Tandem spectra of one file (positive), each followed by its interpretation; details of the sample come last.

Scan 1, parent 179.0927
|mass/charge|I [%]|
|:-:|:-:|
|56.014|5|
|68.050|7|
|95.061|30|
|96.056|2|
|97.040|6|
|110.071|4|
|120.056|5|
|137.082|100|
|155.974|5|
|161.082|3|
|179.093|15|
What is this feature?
The ion is C8H11N4O+. Retention 14.1 min.
Peaks: 179.093 = C8H11N4O+ (precursor); 137.082 = C6H9N4+ (C2H2O lost); 120.056 = C6H6N3+ (C2H5NO lost); 97.040 = C4H5N2O+ (C4H6N2 lost); 95.061 = C5H7N2+ (C3H4N2O lost); 68.050 = C4H6N+ (C4H5N3O lost); 56.014 = C2H2NO+ (C6H9N3 lost)

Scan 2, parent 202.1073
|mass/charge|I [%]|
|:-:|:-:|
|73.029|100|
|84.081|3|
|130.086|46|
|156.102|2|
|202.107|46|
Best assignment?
The ion is C9H16NO4+. Retention 13.5 min.
Peaks: 202.107 = C9H16NO4+ (precursor); 130.086 = C6H12NO2+ (C3H4O2 lost); 73.029 = C3H5O2+ (C6H11NO2 lost)

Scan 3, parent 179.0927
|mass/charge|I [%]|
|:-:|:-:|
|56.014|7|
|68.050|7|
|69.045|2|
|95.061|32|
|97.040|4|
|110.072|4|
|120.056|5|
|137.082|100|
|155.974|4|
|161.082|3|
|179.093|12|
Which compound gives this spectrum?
The ion is C8H11N4O+. Retention 14.1 min.
Peaks: 179.093 = C8H11N4O+ (precursor); 137.082 = C6H9N4+ (C2H2O lost); 120.056 = C6H6N3+ (C2H5NO lost); 95.061 = C5H7N2+ (C3H4N2O lost); 68.050 = C4H6N+ (C4H5N3O lost); 56.014 = C2H2NO+ (C6H9N3 lost)

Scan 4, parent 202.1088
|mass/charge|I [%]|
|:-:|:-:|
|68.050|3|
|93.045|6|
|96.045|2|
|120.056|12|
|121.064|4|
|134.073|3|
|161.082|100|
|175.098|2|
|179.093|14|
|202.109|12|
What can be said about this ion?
The ion is C10H12N5+. Retention 14.2 min.
Peaks: 202.109 = C10H12N5+ (precursor); 161.082 = C8H9N4+ (C2H3N lost); 120.056 = C6H6N3+ (C4H6N2 lost); 93.045 = C5H5N2+ (C5H7N3 lost)

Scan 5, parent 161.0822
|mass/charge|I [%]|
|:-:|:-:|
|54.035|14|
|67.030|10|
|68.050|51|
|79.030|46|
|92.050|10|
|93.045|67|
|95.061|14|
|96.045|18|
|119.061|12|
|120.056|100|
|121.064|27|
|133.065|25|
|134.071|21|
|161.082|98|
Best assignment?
The ion is C8H9N4+. Retention 14.1 min.
Peaks: 161.082 = C8H9N4+ (precursor); 134.071 = C7H8N3+ (HCN lost); 121.064 = C6H7N3+•; 120.056 = C6H6N3+ (C2H3N lost); 119.061 = C7H7N2+ (CH2N2 lost); 95.061 = C5H7N2+ (C3H2N2 lost); 93.045 = C5H5N2+ (C3H4N2 lost); 92.050 = C6H6N+ (C2H3N3 lost); 79.030 = C4H3N2+ (C4H6N2 lost); 68.050 = C4H6N+ (C4H3N3 lost); 67.030 = C3H3N2+ (C5H6N2 lost); 54.035 = C3H4N+ (C5H5N3 lost)

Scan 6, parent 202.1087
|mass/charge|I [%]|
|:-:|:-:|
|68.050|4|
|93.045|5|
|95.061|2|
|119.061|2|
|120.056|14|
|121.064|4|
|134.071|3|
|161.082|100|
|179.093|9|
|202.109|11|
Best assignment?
The ion is C10H12N5+. Retention 14.1 min.
Peaks: 202.109 = C10H12N5+ (precursor); 161.082 = C8H9N4+ (C2H3N lost); 120.056 = C6H6N3+ (C4H6N2 lost); 93.045 = C5H5N2+ (C5H7N3 lost)

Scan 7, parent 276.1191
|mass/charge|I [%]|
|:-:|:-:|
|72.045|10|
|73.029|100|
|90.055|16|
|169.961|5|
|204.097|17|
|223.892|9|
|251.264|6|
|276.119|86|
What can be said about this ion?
The ion is C10H18N3O6+. Retention 13.6 min.
Peaks: 276.119 = C10H18N3O6+ (precursor); 90.055 = C3H8NO2+ (C7H10N2O4 lost); 73.029 = C3H5O2+; 72.045 = C3H6NO+

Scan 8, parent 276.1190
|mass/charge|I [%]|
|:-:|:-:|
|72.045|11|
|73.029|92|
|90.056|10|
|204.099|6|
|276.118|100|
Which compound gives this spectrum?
The ion is C10H18N3O6+. Retention 13.8 min.
Peaks: 276.118 = C10H18N3O6+ (precursor); 204.099 = C7H14N3O4+ (C3H4O2 lost); 90.056 = C3H8NO2+ (C7H10N2O4 lost); 73.029 = C3H5O2+; 72.045 = C3H6NO+

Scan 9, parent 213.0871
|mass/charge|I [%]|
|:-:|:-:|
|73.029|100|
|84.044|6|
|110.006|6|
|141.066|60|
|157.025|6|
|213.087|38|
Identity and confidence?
Likely formula C9H12N2O4 ([M+H]+, ion C9H13N2O4+). Retention 13.6 min.
Peaks: 213.087 = C9H13N2O4+ (precursor); 157.025 = C5H5N2O4+ (C4H8 lost); 141.066 = C6H9N2O2+ (C3H4O2 lost); 84.044 = C4H6NO+ (C5H7NO3 lost); 73.029 = C3H5O2+ (C6H8N2O2 lost)

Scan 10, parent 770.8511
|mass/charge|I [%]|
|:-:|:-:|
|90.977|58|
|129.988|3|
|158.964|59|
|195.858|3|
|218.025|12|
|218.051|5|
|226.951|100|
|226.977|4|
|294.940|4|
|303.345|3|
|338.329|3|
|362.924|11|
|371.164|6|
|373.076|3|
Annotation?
Not annotated. Retention 13.9 min.

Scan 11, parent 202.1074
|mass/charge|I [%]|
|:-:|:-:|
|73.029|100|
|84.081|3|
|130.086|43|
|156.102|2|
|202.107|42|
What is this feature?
The ion is C9H16NO4+. Retention 13.6 min.
Peaks: 202.107 = C9H16NO4+ (precursor); 130.086 = C6H12NO2+ (C3H4O2 lost); 73.029 = C3H5O2+ (C6H11NO2 lost)

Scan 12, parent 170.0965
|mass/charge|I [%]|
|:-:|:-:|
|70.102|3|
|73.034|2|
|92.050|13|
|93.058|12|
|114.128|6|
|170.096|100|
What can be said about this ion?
The ion is C12H12N+. Retention 13.4 min.
Peaks: 170.096 = C12H12N+ (precursor); 93.058 = C6H7N+•; 92.050 = C6H6N+ (C6H6 lost)

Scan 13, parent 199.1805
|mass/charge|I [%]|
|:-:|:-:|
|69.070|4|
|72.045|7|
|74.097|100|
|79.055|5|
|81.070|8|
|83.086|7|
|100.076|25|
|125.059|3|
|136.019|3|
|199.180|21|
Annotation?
Likely formula C11H22N2O ([M+H]+, ion C11H23N2O+). Retention 14.1 min.
Peaks: 199.180 = C11H23N2O+ (precursor); 100.076 = C5H10NO+ (C6H13N lost); 83.086 = C6H11+ (C5H12N2O lost); 81.070 = C6H9+ (C5H14N2O lost); 79.055 = C6H7+ (C5H16N2O lost); 74.097 = C4H12N+ (C7H11NO lost); 72.045 = C3H6NO+ (C8H17N lost)
Candidates for C11H22N2O [M+H]+, with the chance of each: 20% 3-cyclohexyl-1,1-diethylurea, CCN(CC)C(=O)NC1CCCCC1; 80% something else

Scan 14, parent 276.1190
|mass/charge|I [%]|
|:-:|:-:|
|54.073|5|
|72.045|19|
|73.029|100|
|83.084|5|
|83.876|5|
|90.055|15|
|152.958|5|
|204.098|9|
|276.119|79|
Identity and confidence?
The ion is C10H18N3O6+. Retention 13.4 min.
Peaks: 276.119 = C10H18N3O6+ (precursor); 204.098 = C7H14N3O4+ (C3H4O2 lost); 90.055 = C3H8NO2+ (C7H10N2O4 lost); 73.029 = C3H5O2+; 72.045 = C3H6NO+

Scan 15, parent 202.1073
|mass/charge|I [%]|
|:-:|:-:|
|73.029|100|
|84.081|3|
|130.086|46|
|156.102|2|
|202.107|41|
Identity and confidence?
The ion is C9H16NO4+. Likely class: Carboxylic acids and derivatives. Retention 13.4 min.
Peaks: 202.107 = C9H16NO4+ (precursor); 130.086 = C6H12NO2+ (C3H4O2 lost); 73.029 = C3H5O2+ (C6H11NO2 lost)

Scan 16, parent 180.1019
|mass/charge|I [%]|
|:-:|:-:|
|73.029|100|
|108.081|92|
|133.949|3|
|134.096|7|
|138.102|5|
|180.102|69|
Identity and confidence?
The ion is C10H14NO2+. Retention 13.9 min.
Peaks: 180.102 = C10H14NO2+ (precursor); 134.096 = C9H12N+ (CH2O2 lost); 108.081 = C7H10N+ (C3H4O2 lost); 73.029 = C3H5O2+ (C7H9N lost)

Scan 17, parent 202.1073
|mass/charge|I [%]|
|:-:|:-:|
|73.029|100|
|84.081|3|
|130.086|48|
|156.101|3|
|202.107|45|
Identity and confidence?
The ion is C9H16NO4+. Likely class: Carboxylic acids and derivatives. Retention 13.8 min.
Peaks: 202.107 = C9H16NO4+ (precursor); 130.086 = C6H12NO2+ (C3H4O2 lost); 73.029 = C3H5O2+ (C6H11NO2 lost)

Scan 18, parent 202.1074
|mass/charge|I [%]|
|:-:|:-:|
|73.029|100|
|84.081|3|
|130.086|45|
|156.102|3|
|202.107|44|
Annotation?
The ion is C9H16NO4+. Likely class: Carboxylic acids and derivatives. Retention 13.7 min.
Peaks: 202.107 = C9H16NO4+ (precursor); 130.086 = C6H12NO2+ (C3H4O2 lost); 73.029 = C3H5O2+ (C6H11NO2 lost)

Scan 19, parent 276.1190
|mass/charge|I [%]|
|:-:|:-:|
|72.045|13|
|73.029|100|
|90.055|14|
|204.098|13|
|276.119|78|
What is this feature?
The ion is C10H18N3O6+. Retention 13.7 min.
Peaks: 276.119 = C10H18N3O6+ (precursor); 204.098 = C7H14N3O4+ (C3H4O2 lost); 90.055 = C3H8NO2+ (C7H10N2O4 lost); 73.029 = C3H5O2+; 72.045 = C3H6NO+

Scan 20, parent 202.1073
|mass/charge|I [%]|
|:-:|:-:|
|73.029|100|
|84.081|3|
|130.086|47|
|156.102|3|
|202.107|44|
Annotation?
The ion is C9H16NO4+. Retention 13.9 min.
Peaks: 202.107 = C9H16NO4+ (precursor); 130.086 = C6H12NO2+ (C3H4O2 lost); 73.029 = C3H5O2+ (C6H11NO2 lost)

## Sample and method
Source given for the study: environmental samples
Mass spectrometer: Q Exactive
Run details: method: LC-MS/MS positive mode, Q Exactive; setting: CTD cast seawater; material: seawater dissolved organic matter (PPL extract)
Dataset: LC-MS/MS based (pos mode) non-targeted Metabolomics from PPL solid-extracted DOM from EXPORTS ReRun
Keywords: dom, EXPORTS, Marine Metabolomics
